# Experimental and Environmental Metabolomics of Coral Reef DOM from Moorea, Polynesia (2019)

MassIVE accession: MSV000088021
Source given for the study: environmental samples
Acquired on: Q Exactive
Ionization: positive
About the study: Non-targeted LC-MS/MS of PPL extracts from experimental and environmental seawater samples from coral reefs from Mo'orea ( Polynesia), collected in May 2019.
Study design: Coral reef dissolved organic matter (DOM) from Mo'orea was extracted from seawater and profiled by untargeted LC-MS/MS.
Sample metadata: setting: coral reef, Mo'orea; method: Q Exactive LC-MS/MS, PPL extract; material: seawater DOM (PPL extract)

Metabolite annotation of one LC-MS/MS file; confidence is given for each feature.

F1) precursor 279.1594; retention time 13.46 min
80.9481 16
149.0237 100 C8H5O3+
159.1169 22 C12H15+
173.1331 18 C13H17+
201.1281 16 C14H17O+
219.1363 18
233.1529 19
237.9090 18
261.1496 26 C16H21O3+
279.1615 23 C16H23O4+ precursor
Annotation: Ion C16H23O4+, likely [M+H]+ of C16H22O4; structure open.
Candidates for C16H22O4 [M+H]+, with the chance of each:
- Dibutyl phthalate, CCCCOC(=O)c1ccccc1C(=O)OCCCC, p=0.16
- Alpiniaterpene A, C=C1CCC(C(C)C(=O)O)C2C=C(C(=O)OC)CCC12, p=0.04
- Octyl hydrogen phthalate, CCCCCCCCOC(=O)c1ccccc1C(=O)O, p=0.03
- Diisobutyl phthalate, CC(C)COC(=O)c1ccccc1C(=O)OCC(C)C, p=0.03
- not listed, p=0.74

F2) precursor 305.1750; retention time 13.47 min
119.0859 18 C9H11+
129.0184 100 C5H5O4+
145.1011 18 C11H13+
157.1017 19 C12H13+
171.1173 15 C13H15+
185.0812 44 C9H13O4+
227.1438 22 C16H19O+
253.8812 53
287.1649 30 C18H23O3+
305.1763 34 C18H25O4+ precursor
Annotation: Composition C18H25O4+; not identified further.

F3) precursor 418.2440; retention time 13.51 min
101.0599 24 C5H9O2+
111.0442 42 C6H7O2+
129.0548 52 C6H9O3+
147.0654 35 C6H11O4+
183.1016 24 C10H15O3+
201.1124 100 C10H17O4+
255.1594 8 C14H23O4+
329.1602 16
383.2087 4
401.2179 38 C20H33O8+
Annotation: C20H32O8, [M+NH4]+: (AA-BD)2 cylic or an isomer (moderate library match). O=C1CCCCC(=O)OCCCCOC(=O)CCCCC(=O)OCCCCO1

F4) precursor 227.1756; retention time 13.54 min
93.0701 9 C7H9+
100.1123 100 C6H14N+
107.0857 11 C8H11+
121.1014 14 C9H13+
149.0965 15 C10H13O+
167.0705 9
167.1070 9 C10H15O2+
209.1172 9
209.1659 37 C12H21N2O+
227.1761 84 C12H23N2O2+ precursor
Annotation: Composition C12H23N2O2+; not identified further.

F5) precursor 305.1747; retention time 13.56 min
129.0184 100 C5H5O4+
157.1014 20 C12H13+
159.1171 18 C12H15+
185.0816 38 C9H13O4+
185.1326 24 C14H17+
227.1434 26 C16H19O+
245.1540 23 C16H21O2+
253.8810 33
287.1647 28 C18H23O3+
305.1762 43 C18H25O4+ precursor
Annotation: Composition C18H25O4+; not identified further.
